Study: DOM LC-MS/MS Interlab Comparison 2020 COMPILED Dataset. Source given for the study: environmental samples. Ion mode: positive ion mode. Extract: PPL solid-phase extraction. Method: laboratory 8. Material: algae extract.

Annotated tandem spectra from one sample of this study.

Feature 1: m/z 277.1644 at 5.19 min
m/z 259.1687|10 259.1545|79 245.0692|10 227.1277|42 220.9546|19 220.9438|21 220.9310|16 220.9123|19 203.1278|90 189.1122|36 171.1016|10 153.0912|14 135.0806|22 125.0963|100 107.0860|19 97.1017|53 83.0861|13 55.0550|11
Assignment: C13H25O6+; most likely C13H24O6 as [M+H]+. No structure assigned.
Peak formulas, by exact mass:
55.0550 C4H7+
83.0861 C6H11+
97.1017 C7H13+
107.0860 C8H11+
125.0963 C8H13O+
135.0806 C9H11O+
171.1016 C9H15O3+
189.1122 C9H17O4+ loss of C4H8O2
203.1278 C10H19O4+ loss of C3H6O2
227.1277 C12H19O4+ loss of CH6O2
259.1545 C13H23O5+ loss of H2O
Ranked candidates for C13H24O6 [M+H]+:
9-O-(2,3-dihydroxypropyl) 1-O-methyl nonanedioate, COC(=O)CCCCCCCC(=O)OCC(O)CO (in silico) (0.14)
something else (0.86)

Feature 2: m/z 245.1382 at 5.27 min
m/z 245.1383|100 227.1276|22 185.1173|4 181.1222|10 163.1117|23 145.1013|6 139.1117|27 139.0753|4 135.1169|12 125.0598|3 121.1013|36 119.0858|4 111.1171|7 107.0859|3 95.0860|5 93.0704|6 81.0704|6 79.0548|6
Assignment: Ion formula C12H21O5+; adduct and structure open.
Peak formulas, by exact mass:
79.0548 C6H7+
81.0704 C6H9+
93.0704 C7H9+
95.0860 C7H11+
107.0859 C8H11+
111.1171 C8H15+
119.0858 C9H11+
121.1013 C9H13+
125.0598 C7H9O2+
135.1169 C10H15+
139.0753 C8H11O2+
139.1117 C9H15O+
145.1013 C11H13+
163.1117 C11H15O+ loss of CH6O4
181.1222 C11H17O2+ loss of CH2O2 + H2O
185.1173 C10H17O3+ loss of C2H4O2
227.1276 C12H19O4+ loss of H2O
245.1383 C12H21O5+ (precursor)

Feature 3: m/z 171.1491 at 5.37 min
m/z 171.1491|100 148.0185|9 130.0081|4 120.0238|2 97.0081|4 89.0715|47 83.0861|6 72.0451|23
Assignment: C9H19N2O+; most likely C9H18N2O as [M+H]+. No structure assigned.
Peak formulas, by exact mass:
72.0451 C3H6NO+ loss of C6H13N
83.0861 C6H11+ loss of C3H8N2O
89.0715 C3H9N2O+ loss of C6H10
171.1491 C9H19N2O+ (precursor)
Ranked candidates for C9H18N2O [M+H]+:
3-Cyclohexyl-1,1-dimethylurea, CN(C)C(=O)NC1CCCCC1 (0.25)
something else (0.75)

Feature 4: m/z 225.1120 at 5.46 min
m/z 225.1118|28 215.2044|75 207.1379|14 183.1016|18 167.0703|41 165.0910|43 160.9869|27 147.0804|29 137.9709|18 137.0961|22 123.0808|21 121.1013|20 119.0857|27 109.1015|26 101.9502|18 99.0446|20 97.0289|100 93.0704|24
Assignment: Ion formula C12H17O4+; adduct and structure open.
Peak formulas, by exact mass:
93.0704 C7H9+
97.0289 C5H5O2+
99.0446 C5H7O2+
109.1015 C8H13+
119.0857 C9H11+
121.1013 C9H13+
123.0808 C8H11O+
137.0961 C9H13O+ loss of C3H4O3
147.0804 C10H11O+ loss of C2H6O3
165.0910 C10H13O2+ loss of C2H4O2
167.0703 C9H11O3+ loss of C3H6O
183.1016 C10H15O3+ loss of C2H2O
225.1118 C12H17O4+ (precursor)

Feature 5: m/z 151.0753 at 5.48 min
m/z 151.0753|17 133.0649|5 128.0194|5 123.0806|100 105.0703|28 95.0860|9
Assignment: Ion formula C9H11O2+; adduct and structure open.
Peak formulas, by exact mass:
95.0860 C7H11+ loss of C2O2
105.0703 C8H9+ loss of CH2O2
123.0806 C8H11O+ loss of CO
133.0649 C9H9O+ loss of H2O
151.0753 C9H11O2+ (precursor)

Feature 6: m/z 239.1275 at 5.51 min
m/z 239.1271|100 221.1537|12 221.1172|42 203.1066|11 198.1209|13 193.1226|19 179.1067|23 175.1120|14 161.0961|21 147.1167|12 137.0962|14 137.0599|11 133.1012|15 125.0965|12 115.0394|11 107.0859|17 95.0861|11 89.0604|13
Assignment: C13H19O4+; most likely C13H18O4 as [M+H]+. No structure assigned.
Peak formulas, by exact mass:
89.0604 C4H9O2+
95.0861 C7H11+
107.0859 C8H11+
115.0394 C5H7O3+
125.0965 C8H13O+
133.1012 C10H13+
137.0599 C8H9O2+
137.0962 C9H13O+
147.1167 C11H15+ loss of C2H4O4
161.0961 C11H13O+ loss of C2H6O3
175.1120 C12H15O+ loss of CH2O2 + H2O
179.1067 C11H15O2+ loss of C2H4O2
193.1226 C12H17O2+ loss of CH2O2
203.1066 C13H15O2+ loss of 2 H2O
221.1172 C13H17O3+ loss of H2O
239.1271 C13H19O4+ (precursor)

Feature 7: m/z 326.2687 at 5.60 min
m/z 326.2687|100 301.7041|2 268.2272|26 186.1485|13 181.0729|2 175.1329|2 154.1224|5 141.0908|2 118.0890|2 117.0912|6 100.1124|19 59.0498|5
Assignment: Ion formula C19H36NO3+; adduct and structure open.
Peak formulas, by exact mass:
59.0498 C3H7O+
100.1124 C6H14N+
117.0912 C6H13O2+
141.0908 C8H13O2+
154.1224 C9H16NO+
175.1329 C9H19O3+
186.1485 C10H20NO2+
268.2272 C16H30NO2+ loss of C3H6O
326.2687 C19H36NO3+ (precursor)

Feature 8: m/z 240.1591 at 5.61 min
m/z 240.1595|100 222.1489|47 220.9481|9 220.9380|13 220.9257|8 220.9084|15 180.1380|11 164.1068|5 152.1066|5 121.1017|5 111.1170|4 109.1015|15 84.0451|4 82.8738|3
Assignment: Ion formula C13H22NO3+; adduct and structure open.
Peak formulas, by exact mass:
84.0451 C4H6NO+
109.1015 C8H13+
111.1170 C8H15+
121.1017 C9H13+
152.1066 C9H14NO+ loss of C4H8O2
164.1068 C10H14NO+ loss of C3H8O2
180.1380 C11H18NO+ loss of C2H4O2
222.1489 C13H20NO2+ loss of H2O
240.1595 C13H22NO3+ (precursor)

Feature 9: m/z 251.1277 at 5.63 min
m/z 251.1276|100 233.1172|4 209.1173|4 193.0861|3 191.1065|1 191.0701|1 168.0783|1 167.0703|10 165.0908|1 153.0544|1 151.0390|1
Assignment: C14H19O4+; most likely C14H18O4 as [M+H]+. No structure assigned.
Peak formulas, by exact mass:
151.0390 C8H7O3+
153.0544 C8H9O3+ loss of C6H10O
165.0908 C10H13O2+ loss of C4H6O2
167.0703 C9H11O3+ loss of C5H8O
191.0701 C11H11O3+ loss of C3H8O
191.1065 C12H15O2+ loss of C2H4O2
193.0861 C11H13O3+ loss of C3H6O
209.1173 C12H17O3+ loss of C2H2O
233.1172 C14H17O3+ loss of H2O
251.1276 C14H19O4+ (precursor)

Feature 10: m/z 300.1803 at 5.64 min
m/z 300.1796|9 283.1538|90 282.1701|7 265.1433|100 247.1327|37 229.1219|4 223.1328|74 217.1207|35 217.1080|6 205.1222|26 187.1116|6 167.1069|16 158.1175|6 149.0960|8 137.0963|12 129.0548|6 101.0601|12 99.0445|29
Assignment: Ion formula C15H26NO5+; adduct and structure open.
Peak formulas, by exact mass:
99.0445 C5H7O2+
101.0601 C5H9O2+
129.0548 C6H9O3+
137.0963 C9H13O+
149.0960 C10H13O+
158.1175 C8H16NO2+
167.1069 C10H15O2+
187.1116 C13H15O+
205.1222 C13H17O2+ loss of C2H9NO3
217.1080 C10H17O5+ loss of C5H9N
223.1328 C13H19O3+ loss of C2H7NO2
229.1219 C15H17O2+ loss of H9NO3
247.1327 C15H19O3+ loss of 2 H2O + NH3
265.1433 C15H21O4+ loss of H2O + NH3
282.1701 C15H24NO4+ loss of H2O
283.1538 C15H23O5+ loss of NH3
300.1796 C15H26NO5+ (precursor)

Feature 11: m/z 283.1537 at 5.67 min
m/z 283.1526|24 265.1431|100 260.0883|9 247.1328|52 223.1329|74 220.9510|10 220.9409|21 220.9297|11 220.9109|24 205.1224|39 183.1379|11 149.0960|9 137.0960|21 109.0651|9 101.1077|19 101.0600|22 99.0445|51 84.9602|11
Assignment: Ion formula C15H23O5+; adduct and structure open.
Peak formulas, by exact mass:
99.0445 C5H7O2+
101.0600 C5H9O2+
109.0651 C7H9O+
137.0960 C9H13O+
149.0960 C10H13O+
183.1379 C11H19O2+
205.1224 C13H17O2+ loss of C2H6O3
223.1329 C13H19O3+ loss of C2H4O2
247.1328 C15H19O3+ loss of 2 H2O
265.1431 C15H21O4+ loss of H2O
283.1526 C15H23O5+ (precursor)
Ranked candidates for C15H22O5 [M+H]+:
CC1CCC2C3(COC4OC5(C)CCC1C42OO5)CO3 (0.20)
C=C1C(OO)OC2OC3(C)CCC4C(C)CCC1C24O3 (0.15)
artemisinin, CC1CCC2C(C)C(=O)OC3OC4(C)CCC1C32OO4 (0.13)
something else (0.52)

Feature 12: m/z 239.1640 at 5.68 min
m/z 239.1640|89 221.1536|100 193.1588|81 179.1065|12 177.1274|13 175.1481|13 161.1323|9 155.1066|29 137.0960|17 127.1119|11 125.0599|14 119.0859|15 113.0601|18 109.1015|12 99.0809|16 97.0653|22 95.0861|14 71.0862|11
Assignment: Ion formula C14H23O3+; adduct and structure open.
Peak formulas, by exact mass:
71.0862 C5H11+
95.0861 C7H11+
97.0653 C6H9O+
99.0809 C6H11O+
109.1015 C8H13+
113.0601 C6H9O2+
119.0859 C9H11+
125.0599 C7H9O2+
127.1119 C8H15O+
137.0960 C9H13O+
155.1066 C9H15O2+ loss of C5H8O
161.1323 C12H17+ loss of C2H6O3
175.1481 C13H19+ loss of CH2O2 + H2O
177.1274 C12H17O+ loss of C2H6O2
179.1065 C11H15O2+ loss of C3H8O
193.1588 C13H21O+ loss of CH2O2
221.1536 C14H21O2+ loss of H2O
239.1640 C14H23O3+ (precursor)

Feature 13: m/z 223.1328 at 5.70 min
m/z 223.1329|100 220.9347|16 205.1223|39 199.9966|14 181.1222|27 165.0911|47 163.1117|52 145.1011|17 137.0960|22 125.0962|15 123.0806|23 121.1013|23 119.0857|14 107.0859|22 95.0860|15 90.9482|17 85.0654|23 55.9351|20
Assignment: Ion formula C13H19O3+; adduct and structure open.
Peak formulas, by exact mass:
85.0654 C5H9O+
95.0860 C7H11+
107.0859 C8H11+
119.0857 C9H11+
121.1013 C9H13+
123.0806 C8H11O+
125.0962 C8H13O+ loss of C5H6O2
137.0960 C9H13O+ loss of C4H6O2
145.1011 C11H13+ loss of C2H6O3
163.1117 C11H15O+ loss of C2H4O2
165.0911 C10H13O2+ loss of C3H6O
181.1222 C11H17O2+ loss of C2H2O
205.1223 C13H17O2+ loss of H2O
223.1329 C13H19O3+ (precursor)

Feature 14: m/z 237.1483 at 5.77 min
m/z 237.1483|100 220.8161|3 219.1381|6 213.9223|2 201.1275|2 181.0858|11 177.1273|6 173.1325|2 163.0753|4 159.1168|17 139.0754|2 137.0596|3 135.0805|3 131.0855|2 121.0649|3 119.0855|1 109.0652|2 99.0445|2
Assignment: Ion formula C14H21O3+; adduct and structure open.
Peak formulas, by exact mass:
99.0445 C5H7O2+
109.0652 C7H9O+
119.0855 C9H11+
121.0649 C8H9O+
131.0855 C10H11+
135.0805 C9H11O+
137.0596 C8H9O2+
139.0754 C8H11O2+ loss of C6H10O
159.1168 C12H15+ loss of C2H6O3
163.0753 C10H11O2+ loss of C4H10O
173.1325 C13H17+ loss of CH2O2 + H2O
177.1273 C12H17O+ loss of C2H4O2
181.0858 C10H13O3+ loss of C4H8
201.1275 C14H17O+ loss of 2 H2O
219.1381 C14H19O2+ loss of H2O
237.1483 C14H21O3+ (precursor)

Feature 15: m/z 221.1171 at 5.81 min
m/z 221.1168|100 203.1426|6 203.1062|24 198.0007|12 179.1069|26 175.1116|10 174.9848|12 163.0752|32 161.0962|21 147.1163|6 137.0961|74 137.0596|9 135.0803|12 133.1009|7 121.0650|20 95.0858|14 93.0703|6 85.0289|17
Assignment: Ion formula C13H17O3+; adduct and structure open.
Peak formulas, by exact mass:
85.0289 C4H5O2+
93.0703 C7H9+
95.0858 C7H11+
121.0650 C8H9O+
133.1009 C10H13+ loss of C3H4O3
135.0803 C9H11O+ loss of C4H6O2
137.0596 C8H9O2+ loss of C5H8O
137.0961 C9H13O+ loss of C4H4O2
147.1163 C11H15+ loss of C2H2O3
161.0962 C11H13O+ loss of C2H4O2
163.0752 C10H11O2+ loss of C3H6O
175.1116 C12H15O+ loss of CH2O2
179.1069 C11H15O2+ loss of C2H2O
203.1062 C13H15O2+ loss of H2O
221.1168 C13H17O3+ (precursor)

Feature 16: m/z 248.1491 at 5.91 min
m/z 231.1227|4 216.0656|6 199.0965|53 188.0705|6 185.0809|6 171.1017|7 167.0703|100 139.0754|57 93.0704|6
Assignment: C11H22NO5+; most likely C11H18O5 as [M+NH4]+. No structure assigned.
Peak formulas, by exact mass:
93.0704 C7H9+
139.0754 C8H11O2+
167.0703 C9H11O3+ loss of C2H11NO2
171.1017 C9H15O3+ loss of C2H7NO2
185.0809 C9H13O4+ loss of C2H9NO
199.0965 C10H15O4+ loss of CH7NO
231.1227 C11H19O5+ loss of NH3

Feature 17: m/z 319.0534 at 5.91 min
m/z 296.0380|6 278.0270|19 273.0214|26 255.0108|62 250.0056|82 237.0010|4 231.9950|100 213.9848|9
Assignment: Unassigned.

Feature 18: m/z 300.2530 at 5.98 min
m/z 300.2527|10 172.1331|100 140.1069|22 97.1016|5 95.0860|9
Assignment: Ion formula C17H34NO3+; adduct and structure open.
Peak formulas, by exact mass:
95.0860 C7H11+
97.1016 C7H13+
140.1069 C8H14NO+
172.1331 C9H18NO2+
300.2527 C17H34NO3+ (precursor)

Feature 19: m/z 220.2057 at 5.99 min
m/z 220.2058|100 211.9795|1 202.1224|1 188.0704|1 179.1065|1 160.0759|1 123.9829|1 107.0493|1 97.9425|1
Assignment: Not annotated.

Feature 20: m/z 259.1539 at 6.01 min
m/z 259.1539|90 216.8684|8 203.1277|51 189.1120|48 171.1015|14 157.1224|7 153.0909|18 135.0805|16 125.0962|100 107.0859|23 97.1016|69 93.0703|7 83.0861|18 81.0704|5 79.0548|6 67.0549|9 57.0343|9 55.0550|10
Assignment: C13H23O5+; most likely C13H22O5 as [M+H]+. No structure assigned. Likely class: Fatty Acyls.
Peak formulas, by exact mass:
55.0550 C4H7+
57.0343 C3H5O+
67.0549 C5H7+
79.0548 C6H7+
81.0704 C6H9+
83.0861 C6H11+
93.0703 C7H9+
97.1016 C7H13+
107.0859 C8H11+
125.0962 C8H13O+
135.0805 C9H11O+
153.0909 C9H13O2+
157.1224 C9H17O2+
171.1015 C9H15O3+ loss of C4H8O2
189.1120 C9H17O4+ loss of C4H6O
203.1277 C10H19O4+ loss of C3H4O
259.1539 C13H23O5+ (precursor)
Ranked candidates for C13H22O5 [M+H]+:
COC(=O)CCCCCCCC(=O)OCC1CO1 (in silico) (0.05)
9-[(3-methyloxiran-2-yl)methoxy]-9-oxononanoic acid, CC1OC1COC(=O)CCCCCCCC(=O)O (0.04)
10-(oxiran-2-ylmethoxy)-10-oxodecanoic acid, O=C(O)CCCCCCCCC(=O)OCC1CO1 (0.03)
something else (0.88)

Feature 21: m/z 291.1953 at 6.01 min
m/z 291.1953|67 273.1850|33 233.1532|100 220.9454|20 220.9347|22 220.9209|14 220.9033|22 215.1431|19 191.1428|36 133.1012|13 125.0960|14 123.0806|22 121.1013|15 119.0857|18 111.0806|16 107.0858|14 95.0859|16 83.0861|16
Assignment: Ion formula C18H27O3+; adduct and structure open.
Peak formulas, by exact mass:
83.0861 C6H11+
95.0859 C7H11+
107.0858 C8H11+
111.0806 C7H11O+
119.0857 C9H11+
121.1013 C9H13+
123.0806 C8H11O+
125.0960 C8H13O+
133.1012 C10H13+
191.1428 C13H19O+
215.1431 C15H19O+ loss of C3H8O2
233.1532 C15H21O2+ loss of C3H6O
273.1850 C18H25O2+ loss of H2O
291.1953 C18H27O3+ (precursor)

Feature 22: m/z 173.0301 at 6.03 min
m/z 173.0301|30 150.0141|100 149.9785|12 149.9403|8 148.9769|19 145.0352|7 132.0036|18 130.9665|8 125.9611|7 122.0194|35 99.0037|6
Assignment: Not annotated.

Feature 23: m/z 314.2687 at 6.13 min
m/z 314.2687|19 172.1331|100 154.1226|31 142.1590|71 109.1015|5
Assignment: Ion formula C18H36NO3+; adduct and structure open.
Peak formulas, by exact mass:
109.1015 C8H13+
142.1590 C9H20N+
154.1226 C9H16NO+
172.1331 C9H18NO2+
314.2687 C18H36NO3+ (precursor)

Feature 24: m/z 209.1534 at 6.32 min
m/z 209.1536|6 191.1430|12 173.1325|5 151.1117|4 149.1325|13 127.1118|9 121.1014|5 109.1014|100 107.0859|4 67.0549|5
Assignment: Ion formula C13H21O2+; adduct and structure open.
Peak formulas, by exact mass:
67.0549 C5H7+
107.0859 C8H11+
109.1014 C8H13+
121.1014 C9H13+ loss of C4H8O2
127.1118 C8H15O+ loss of C5H6O
149.1325 C11H17+ loss of C2H4O2
151.1117 C10H15O+ loss of C3H6O
173.1325 C13H17+ loss of 2 H2O
191.1430 C13H19O+ loss of H2O
209.1536 C13H21O2+ (precursor)

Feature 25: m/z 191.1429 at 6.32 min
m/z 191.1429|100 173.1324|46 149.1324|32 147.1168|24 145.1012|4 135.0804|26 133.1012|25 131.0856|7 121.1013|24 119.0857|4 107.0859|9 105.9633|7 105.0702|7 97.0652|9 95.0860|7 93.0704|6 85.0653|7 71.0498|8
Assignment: Ion formula C13H19O+; adduct and structure open.
Peak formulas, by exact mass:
71.0498 C4H7O+
85.0653 C5H9O+
93.0704 C7H9+ loss of C6H10O
95.0860 C7H11+ loss of C6H8O
97.0652 C6H9O+ loss of C7H10
105.0702 C8H9+ loss of C5H10O
107.0859 C8H11+ loss of C5H8O
119.0857 C9H11+ loss of C4H8O
121.1013 C9H13+ loss of C4H6O
131.0856 C10H11+ loss of C3H8O
133.1012 C10H13+ loss of C3H6O
135.0804 C9H11O+ loss of C4H8
145.1012 C11H13+ loss of C2H6O
147.1168 C11H15+ loss of C2H4O
149.1324 C11H17+ loss of C2H2O
173.1324 C13H17+ loss of H2O
191.1429 C13H19O+ (precursor)

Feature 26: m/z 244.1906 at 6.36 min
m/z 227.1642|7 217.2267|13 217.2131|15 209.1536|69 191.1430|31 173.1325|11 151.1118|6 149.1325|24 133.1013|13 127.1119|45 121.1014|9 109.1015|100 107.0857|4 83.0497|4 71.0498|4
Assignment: C13H26NO3+; most likely C13H22O3 as [M+NH4]+. No structure assigned.
Peak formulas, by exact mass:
71.0498 C4H7O+
83.0497 C5H7O+
107.0857 C8H11+
109.1015 C8H13+
121.1014 C9H13+
127.1119 C8H15O+
133.1013 C10H13+
149.1325 C11H17+ loss of C2H9NO3
151.1118 C10H15O+ loss of C3H11NO2
173.1325 C13H17+ loss of H9NO3
191.1430 C13H19O+ loss of 2 H2O + NH3
209.1536 C13H21O2+ loss of H2O + NH3
227.1642 C13H23O3+ loss of NH3

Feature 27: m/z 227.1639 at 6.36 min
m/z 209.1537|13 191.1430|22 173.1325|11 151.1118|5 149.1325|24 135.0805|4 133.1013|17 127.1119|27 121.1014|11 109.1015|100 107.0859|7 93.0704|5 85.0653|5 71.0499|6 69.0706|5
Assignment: C13H23O3+; most likely C13H22O3 as [M+H]+. No structure assigned.
Peak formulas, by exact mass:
69.0706 C5H9+
71.0499 C4H7O+
85.0653 C5H9O+
93.0704 C7H9+
107.0859 C8H11+
109.1015 C8H13+
121.1014 C9H13+
127.1119 C8H15O+
133.1013 C10H13+ loss of C3H10O3
149.1325 C11H17+ loss of C2H6O3
151.1118 C10H15O+ loss of C3H8O2
173.1325 C13H17+ loss of 3 H2O
191.1430 C13H19O+ loss of 2 H2O
209.1537 C13H21O2+ loss of H2O

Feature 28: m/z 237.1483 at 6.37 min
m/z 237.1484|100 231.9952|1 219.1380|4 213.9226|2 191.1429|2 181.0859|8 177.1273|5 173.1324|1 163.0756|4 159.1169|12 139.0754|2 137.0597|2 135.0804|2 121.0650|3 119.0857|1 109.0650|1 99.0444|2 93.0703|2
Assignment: Ion formula C14H21O3+; adduct and structure open.
Peak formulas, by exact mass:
93.0703 C7H9+
99.0444 C5H7O2+
109.0650 C7H9O+
119.0857 C9H11+
121.0650 C8H9O+
135.0804 C9H11O+
137.0597 C8H9O2+
139.0754 C8H11O2+ loss of C6H10O
159.1169 C12H15+ loss of C2H6O3
163.0756 C10H11O2+ loss of C4H10O
173.1324 C13H17+ loss of CH2O2 + H2O
177.1273 C12H17O+ loss of C2H4O2
181.0859 C10H13O3+ loss of C4H8
191.1429 C13H19O+ loss of CH2O2
219.1380 C14H19O2+ loss of H2O
237.1484 C14H21O3+ (precursor)

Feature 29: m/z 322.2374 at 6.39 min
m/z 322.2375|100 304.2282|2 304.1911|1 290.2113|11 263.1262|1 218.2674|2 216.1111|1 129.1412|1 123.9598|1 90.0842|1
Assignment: Ion formula C19H32NO3+; adduct and structure open.
Peak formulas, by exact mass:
290.2113 C18H28NO2+ loss of CH4O
304.2282 C19H30NO2+ loss of H2O
322.2375 C19H32NO3+ (precursor)
